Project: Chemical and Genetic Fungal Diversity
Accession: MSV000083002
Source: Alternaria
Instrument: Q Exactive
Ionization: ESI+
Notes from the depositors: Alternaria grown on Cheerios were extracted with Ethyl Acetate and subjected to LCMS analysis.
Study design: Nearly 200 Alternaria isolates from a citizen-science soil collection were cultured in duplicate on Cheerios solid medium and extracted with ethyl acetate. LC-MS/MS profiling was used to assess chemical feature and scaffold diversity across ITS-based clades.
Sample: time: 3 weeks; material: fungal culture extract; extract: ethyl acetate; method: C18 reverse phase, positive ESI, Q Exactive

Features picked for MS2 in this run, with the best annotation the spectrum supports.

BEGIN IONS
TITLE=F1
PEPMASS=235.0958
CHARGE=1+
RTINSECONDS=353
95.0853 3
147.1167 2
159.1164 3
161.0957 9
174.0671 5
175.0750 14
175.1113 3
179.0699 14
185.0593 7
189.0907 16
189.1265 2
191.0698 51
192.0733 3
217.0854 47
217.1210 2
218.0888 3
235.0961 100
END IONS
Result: Ion C13H15O4+, likely [M+H]+ of C13H14O4; structure open. Confidence 0.83.
Peaks:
- 235.0961: C13H15O4+ precursor
- 217.0854: C13H13O3+ (H2O lost)
- 191.0698: C11H11O3+ (C2H4O lost)
- 189.0907: C12H13O2+ (CH2O2 lost)
- 185.0593: C12H9O2+ (CH6O2 lost)
- 179.0699: C10H11O3+ (C3H4O lost)
- 175.0750: C11H11O2+ (C2H4O2 lost)
- 161.0957: C11H13O+ (C2H2O3 lost)
- 147.1167: C11H15+ (C2O4 lost)
- 95.0853: C7H11+

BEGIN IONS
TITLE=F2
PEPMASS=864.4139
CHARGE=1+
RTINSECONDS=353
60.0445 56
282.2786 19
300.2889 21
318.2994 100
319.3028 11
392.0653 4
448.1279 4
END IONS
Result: Unknown.

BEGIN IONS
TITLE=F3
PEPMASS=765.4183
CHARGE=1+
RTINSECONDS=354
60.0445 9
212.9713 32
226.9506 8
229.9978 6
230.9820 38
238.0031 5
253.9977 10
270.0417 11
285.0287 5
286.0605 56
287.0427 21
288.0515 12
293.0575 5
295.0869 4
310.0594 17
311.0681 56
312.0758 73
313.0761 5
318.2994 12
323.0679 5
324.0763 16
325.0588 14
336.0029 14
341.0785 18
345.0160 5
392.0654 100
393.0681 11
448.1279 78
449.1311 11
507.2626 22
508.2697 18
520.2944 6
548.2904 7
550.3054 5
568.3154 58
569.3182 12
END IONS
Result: Unknown.

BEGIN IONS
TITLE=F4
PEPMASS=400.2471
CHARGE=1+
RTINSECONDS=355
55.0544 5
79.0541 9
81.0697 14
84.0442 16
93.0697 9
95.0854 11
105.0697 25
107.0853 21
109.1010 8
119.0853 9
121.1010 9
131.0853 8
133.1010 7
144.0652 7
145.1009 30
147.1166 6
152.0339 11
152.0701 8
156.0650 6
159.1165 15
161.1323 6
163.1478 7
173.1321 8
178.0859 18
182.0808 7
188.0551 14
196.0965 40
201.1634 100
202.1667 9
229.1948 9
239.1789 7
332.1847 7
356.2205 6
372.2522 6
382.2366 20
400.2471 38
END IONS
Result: [M+H]+ of C24H33NO4. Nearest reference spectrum Altersetin, CC=CC=CC1C=CC2CC(C)CCC2C1(C)C(O)=C1C(=O)C(C(C)O)N=C1O; the fit is partial, so an isomer is as likely. The spectrum does not separate it from CC=CC=CC1C=CC2CC(C)CCC2C1(C)C(=O)c1c(O)[nH]c(C(C)O)c1O. (Organoheterocyclic compounds / Pyrrolines).
Peaks:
- 400.2471: C24H34NO4+ precursor
- 382.2366: C24H32NO3+ (H2O lost)
- 332.1847: C19H26NO4+ (C5H8 lost)
- 201.1634: C15H21+
- 196.0965: C10H14NO3+
- 182.0808: C9H12NO3+
- 178.0859: C10H12NO2+
- 173.1321: C13H17+
- 163.1478: C12H19+
- 161.1323: C12H17+
- 159.1165: C12H15+
- 156.0650: C7H10NO3+
- 152.0701: C8H10NO2+
- 152.0339: C7H6NO3+
- 147.1166: C11H15+
- 145.1009: C11H13+
- 133.1010: C10H13+
- 131.0853: C10H11+
- 119.0853: C9H11+
- 109.1010: C8H13+
- 107.0853: C8H11+
- 105.0697: C8H9+
- 95.0854: C7H11+
- 93.0697: C7H9+
- 84.0442: C4H6NO+
- 81.0697: C6H9+
- 79.0541: C6H7+

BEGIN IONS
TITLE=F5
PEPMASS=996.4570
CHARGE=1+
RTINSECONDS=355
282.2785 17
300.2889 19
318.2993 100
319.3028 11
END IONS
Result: Unassigned.

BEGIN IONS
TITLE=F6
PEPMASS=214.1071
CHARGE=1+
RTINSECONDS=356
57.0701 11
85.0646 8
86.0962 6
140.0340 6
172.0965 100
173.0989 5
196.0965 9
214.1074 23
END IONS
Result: Ion C10H16NO4+, likely [M+H]+ of C10H15NO4; structure open. Confidence 0.70.
Peaks:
- 214.1074: C10H16NO4+ precursor
- 196.0965: C10H14NO3+ (H2O lost)
- 172.0965: C8H14NO3+ (C2H2O lost)
- 140.0340: C6H6NO3+ (C4H10O lost)
- 86.0962: C5H12N+
- 85.0646: C5H9O+
- 57.0701: C4H9+

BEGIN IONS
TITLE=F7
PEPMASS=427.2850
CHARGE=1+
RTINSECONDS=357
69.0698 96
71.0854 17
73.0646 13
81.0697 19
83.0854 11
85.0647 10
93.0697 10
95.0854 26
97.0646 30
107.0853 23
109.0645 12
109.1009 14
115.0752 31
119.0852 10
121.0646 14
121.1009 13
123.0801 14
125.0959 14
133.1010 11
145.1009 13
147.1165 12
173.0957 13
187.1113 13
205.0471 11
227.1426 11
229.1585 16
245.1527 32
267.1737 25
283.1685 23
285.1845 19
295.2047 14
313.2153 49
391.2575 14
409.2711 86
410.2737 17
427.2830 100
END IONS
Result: Ion formula C27H39O4+; adduct and structure open. Confidence 1.00.
Peaks:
- 427.2830: C27H39O4+ precursor
- 313.2153: C21H29O2+
- 295.2047: C21H27O+
- 285.1845: C19H25O2+
- 283.1685: C19H23O2+
- 267.1737: C19H23O+
- 245.1527: C16H21O2+
- 229.1585: C16H21O+
- 227.1426: C16H19O+
- 187.1113: C13H15O+
- 173.0957: C12H13O+
- 147.1165: C11H15+
- 145.1009: C11H13+
- 133.1010: C10H13+
- 125.0959: C8H13O+
- 123.0801: C8H11O+
- 121.0646: C8H9O+
- 119.0852: C9H11+
- 115.0752: C6H11O2+
- 109.1009: C8H13+
- 109.0645: C7H9O+
- 107.0853: C8H11+
- 97.0646: C6H9O+
- 95.0854: C7H11+
- 93.0697: C7H9+
- 85.0647: C5H9O+
- 83.0854: C6H11+
- 81.0697: C6H9+
- 73.0646: C4H9O+
- 71.0854: C5H11+
- 69.0698: C5H9+

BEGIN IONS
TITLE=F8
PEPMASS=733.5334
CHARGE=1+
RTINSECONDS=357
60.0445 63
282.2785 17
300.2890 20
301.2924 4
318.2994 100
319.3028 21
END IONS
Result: No annotation.

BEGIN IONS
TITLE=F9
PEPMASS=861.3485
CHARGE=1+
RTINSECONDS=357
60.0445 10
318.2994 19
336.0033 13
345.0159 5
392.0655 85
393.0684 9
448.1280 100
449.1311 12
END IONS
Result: No confident match or formula.

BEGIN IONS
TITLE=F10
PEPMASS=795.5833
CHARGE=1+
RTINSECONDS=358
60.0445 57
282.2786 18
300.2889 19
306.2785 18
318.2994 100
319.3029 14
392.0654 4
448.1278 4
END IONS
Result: No confident match or formula.

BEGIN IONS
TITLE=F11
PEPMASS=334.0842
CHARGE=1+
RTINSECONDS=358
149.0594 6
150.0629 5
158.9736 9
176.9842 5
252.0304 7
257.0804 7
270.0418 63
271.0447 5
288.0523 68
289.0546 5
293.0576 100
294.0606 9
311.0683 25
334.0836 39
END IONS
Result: Unassigned.

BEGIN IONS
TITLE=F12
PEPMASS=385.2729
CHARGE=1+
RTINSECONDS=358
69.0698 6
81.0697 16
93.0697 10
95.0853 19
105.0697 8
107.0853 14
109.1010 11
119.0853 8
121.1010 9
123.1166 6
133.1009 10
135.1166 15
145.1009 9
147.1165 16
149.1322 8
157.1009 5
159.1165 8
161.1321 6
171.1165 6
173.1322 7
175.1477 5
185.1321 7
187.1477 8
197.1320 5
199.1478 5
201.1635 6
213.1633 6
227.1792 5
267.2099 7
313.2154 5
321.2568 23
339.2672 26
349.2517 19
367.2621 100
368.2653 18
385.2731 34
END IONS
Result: Best ion formula, uncertain: C25H37O3+. Confidence 0.80.
Peaks:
- 385.2731: C25H37O3+ precursor
- 367.2621: C25H35O2+ (H2O lost)
- 349.2517: C25H33O+ (2 H2O lost)
- 339.2672: C24H35O+ (CH2O2 lost)
- 321.2568: C24H33+ (CH2O2 + H2O lost)
- 313.2154: C21H29O2+ (C4H8O lost)
- 267.2099: C20H27+
- 227.1792: C17H23+
- 213.1633: C16H21+
- 201.1635: C15H21+
- 199.1478: C15H19+
- 197.1320: C15H17+
- 187.1477: C14H19+
- 185.1321: C14H17+
- 175.1477: C13H19+
- 173.1322: C13H17+
- 171.1165: C13H15+
- 161.1321: C12H17+
- 159.1165: C12H15+
- 157.1009: C12H13+
- 149.1322: C11H17+
- 147.1165: C11H15+
- 145.1009: C11H13+
- 135.1166: C10H15+
- 133.1009: C10H13+
- 123.1166: C9H15+
- 119.0853: C9H11+
- 109.1010: C8H13+
- 107.0853: C8H11+
- 105.0697: C8H9+
- 95.0853: C7H11+
- 93.0697: C7H9+
- 81.0697: C6H9+
- 69.0698: C5H9+

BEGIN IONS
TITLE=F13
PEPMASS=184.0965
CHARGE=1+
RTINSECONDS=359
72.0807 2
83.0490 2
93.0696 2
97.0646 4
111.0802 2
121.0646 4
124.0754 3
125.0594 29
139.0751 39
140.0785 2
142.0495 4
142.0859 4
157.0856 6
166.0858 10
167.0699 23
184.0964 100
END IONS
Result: Ion C9H14NO3+, likely [M+H]+ of C9H13NO3; structure open. Confidence 0.93.
Peaks:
- 184.0964: C9H14NO3+ precursor
- 167.0699: C9H11O3+ (NH3 lost)
- 166.0858: C9H12NO2+ (H2O lost)
- 157.0856: C8H13O3+ (HCN lost)
- 142.0859: C7H12NO2+ (C2H2O lost)
- 142.0495: C6H8NO3+ (C3H6 lost)
- 139.0751: C8H11O2+ (CH3NO lost)
- 125.0594: C7H9O2+ (C2H5NO lost)
- 124.0754: C7H10NO+ (C2H4O2 lost)
- 121.0646: C8H9O+ (CH5NO2 lost)
- 111.0802: C7H11O+ (C2H3NO2 lost)
- 97.0646: C6H9O+ (C3H5NO2 lost)
- 93.0696: C7H9+ (C2H5NO3 lost)
- 83.0490: C5H7O+
- 72.0807: C4H10N+
Candidates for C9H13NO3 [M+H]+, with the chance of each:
- 3-Aipta, CC(=O)C1=C(O)C(C(C)C)NC1=O: 0.15
- other: 0.85

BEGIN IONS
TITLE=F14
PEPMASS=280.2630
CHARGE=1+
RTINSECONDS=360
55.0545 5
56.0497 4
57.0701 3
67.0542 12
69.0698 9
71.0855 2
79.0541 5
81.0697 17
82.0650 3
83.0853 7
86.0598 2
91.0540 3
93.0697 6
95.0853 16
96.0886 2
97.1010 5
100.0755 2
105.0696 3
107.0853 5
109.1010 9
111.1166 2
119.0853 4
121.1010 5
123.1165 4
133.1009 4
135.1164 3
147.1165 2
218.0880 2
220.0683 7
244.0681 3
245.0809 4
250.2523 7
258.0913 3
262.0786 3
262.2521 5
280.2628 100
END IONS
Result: Ion formula C18H34NO+; adduct and structure open. Confidence 0.99.
Peaks:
- 280.2628: C18H34NO+ precursor
- 262.2521: C18H32N+ (H2O lost)
- 250.2523: C17H32N+ (CH2O lost)
- 147.1165: C11H15+
- 135.1164: C10H15+
- 133.1009: C10H13+
- 123.1165: C9H15+
- 119.0853: C9H11+
- 111.1166: C8H15+
- 109.1010: C8H13+
- 107.0853: C8H11+
- 105.0696: C8H9+
- 100.0755: C5H10NO+
- 97.1010: C7H13+
- 95.0853: C7H11+
- 93.0697: C7H9+
- 91.0540: C7H7+
- 86.0598: C4H8NO+
- 83.0853: C6H11+
- 82.0650: C5H8N+
- 81.0697: C6H9+
- 79.0541: C6H7+
- 71.0855: C5H11+
- 69.0698: C5H9+
- 67.0542: C5H7+
- 57.0701: C4H9+
- 56.0497: C3H6N+
- 55.0545: C4H7+

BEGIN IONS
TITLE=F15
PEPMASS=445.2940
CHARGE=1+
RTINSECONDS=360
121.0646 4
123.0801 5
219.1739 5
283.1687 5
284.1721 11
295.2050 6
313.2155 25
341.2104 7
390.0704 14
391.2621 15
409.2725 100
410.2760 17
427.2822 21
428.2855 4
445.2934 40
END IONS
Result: Ion formula C27H41O5+; adduct and structure open. Confidence 1.00.
Peaks:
- 445.2934: C27H41O5+ precursor
- 427.2822: C27H39O4+ (H2O lost)
- 409.2725: C27H37O3+ (2 H2O lost)
- 391.2621: C27H35O2+ (3 H2O lost)
- 341.2104: C22H29O3+
- 313.2155: C21H29O2+
- 295.2050: C21H27O+
- 283.1687: C19H23O2+
- 219.1739: C15H23O+
- 123.0801: C8H11O+
- 121.0646: C8H9O+

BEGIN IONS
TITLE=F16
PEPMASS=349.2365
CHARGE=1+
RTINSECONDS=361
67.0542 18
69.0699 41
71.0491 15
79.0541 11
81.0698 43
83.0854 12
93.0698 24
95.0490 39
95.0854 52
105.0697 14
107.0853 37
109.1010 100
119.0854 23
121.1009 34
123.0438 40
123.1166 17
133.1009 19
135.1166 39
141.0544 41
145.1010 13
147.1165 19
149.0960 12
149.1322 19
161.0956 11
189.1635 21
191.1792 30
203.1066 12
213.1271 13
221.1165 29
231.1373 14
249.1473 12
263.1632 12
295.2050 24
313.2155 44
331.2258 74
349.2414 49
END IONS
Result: Ion C21H33O4+, likely [M+H]+ of C21H32O4; structure open. Likely class: Prenol lipids. Confidence 0.94.
Peaks:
- 331.2258: C21H31O3+ (H2O lost)
- 313.2155: C21H29O2+ (2 H2O lost)
- 295.2050: C21H27O+ (3 H2O lost)
- 263.1632: C16H23O3+ (C5H10O lost)
- 249.1473: C15H21O3+
- 231.1373: C15H19O2+
- 221.1165: C13H17O3+
- 203.1066: C13H15O2+
- 191.1792: C14H23+
- 189.1635: C14H21+
- 161.0956: C11H13O+
- 149.1322: C11H17+
- 149.0960: C10H13O+
- 147.1165: C11H15+
- 145.1010: C11H13+
- 141.0544: C7H9O3+
- 135.1166: C10H15+
- 133.1009: C10H13+
- 123.1166: C9H15+
- 123.0438: C7H7O2+
- 119.0854: C9H11+
- 109.1010: C8H13+
- 107.0853: C8H11+
- 105.0697: C8H9+
- 95.0854: C7H11+
- 95.0490: C6H7O+
- 93.0698: C7H9+
- 83.0854: C6H11+
- 81.0698: C6H9+
- 79.0541: C6H7+
- 71.0491: C4H7O+
- 69.0699: C5H9+
- 67.0542: C5H7+

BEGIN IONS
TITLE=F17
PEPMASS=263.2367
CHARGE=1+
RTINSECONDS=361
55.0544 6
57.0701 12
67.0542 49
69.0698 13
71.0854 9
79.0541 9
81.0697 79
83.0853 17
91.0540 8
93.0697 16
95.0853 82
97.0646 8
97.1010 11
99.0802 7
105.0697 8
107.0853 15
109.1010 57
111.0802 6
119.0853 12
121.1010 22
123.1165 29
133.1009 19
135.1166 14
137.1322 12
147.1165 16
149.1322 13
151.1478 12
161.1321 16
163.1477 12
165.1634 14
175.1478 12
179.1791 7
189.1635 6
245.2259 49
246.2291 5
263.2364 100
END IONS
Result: Ion formula C18H31O+; adduct and structure open. Likely class: Fatty Acyls. Confidence 1.00.
Peaks:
- 263.2364: C18H31O+ precursor
- 245.2259: C18H29+ (H2O lost)
- 189.1635: C14H21+ (C4H10O lost)
- 179.1791: C13H23+ (C5H8O lost)
- 175.1478: C13H19+ (C5H12O lost)
- 165.1634: C12H21+ (C6H10O lost)
- 163.1477: C12H19+
- 161.1321: C12H17+
- 151.1478: C11H19+
- 149.1322: C11H17+
- 147.1165: C11H15+
- 137.1322: C10H17+
- 135.1166: C10H15+
- 133.1009: C10H13+
- 123.1165: C9H15+
- 119.0853: C9H11+
- 111.0802: C7H11O+
- 109.1010: C8H13+
- 107.0853: C8H11+
- 105.0697: C8H9+
- 99.0802: C6H11O+
- 97.1010: C7H13+
- 97.0646: C6H9O+
- 95.0853: C7H11+
- 93.0697: C7H9+
- 91.0540: C7H7+
- 83.0853: C6H11+
- 81.0697: C6H9+
- 79.0541: C6H7+
- 71.0854: C5H11+
- 69.0698: C5H9+
- 67.0542: C5H7+
- 57.0701: C4H9+
- 55.0544: C4H7+

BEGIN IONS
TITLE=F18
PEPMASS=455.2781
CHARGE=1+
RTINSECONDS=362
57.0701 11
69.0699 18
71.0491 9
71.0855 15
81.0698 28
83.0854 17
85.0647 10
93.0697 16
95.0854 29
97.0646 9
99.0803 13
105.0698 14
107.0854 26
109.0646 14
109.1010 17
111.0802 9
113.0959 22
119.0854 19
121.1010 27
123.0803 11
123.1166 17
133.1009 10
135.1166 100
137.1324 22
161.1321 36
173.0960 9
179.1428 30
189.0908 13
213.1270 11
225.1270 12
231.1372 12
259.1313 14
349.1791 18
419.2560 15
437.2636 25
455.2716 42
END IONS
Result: Ion formula C28H39O5+; adduct and structure open. Confidence 0.99.
Peaks:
- 419.2560: C28H35O3+ (2 H2O lost)
- 231.1372: C15H19O2+
- 225.1270: C16H17O+
- 213.1270: C15H17O+
- 189.0908: C12H13O2+
- 179.1428: C12H19O+
- 173.0960: C12H13O+
- 161.1321: C12H17+
- 137.1324: C10H17+
- 135.1166: C10H15+
- 133.1009: C10H13+
- 123.1166: C9H15+
- 123.0803: C8H11O+
- 119.0854: C9H11+
- 113.0959: C7H13O+
- 111.0802: C7H11O+
- 109.1010: C8H13+
- 109.0646: C7H9O+
- 107.0854: C8H11+
- 105.0698: C8H9+
- 99.0803: C6H11O+
- 97.0646: C6H9O+
- 95.0854: C7H11+
- 93.0697: C7H9+
- 85.0647: C5H9O+
- 83.0854: C6H11+
- 81.0698: C6H9+
- 71.0855: C5H11+
- 71.0491: C4H7O+
- 69.0699: C5H9+
- 57.0701: C4H9+
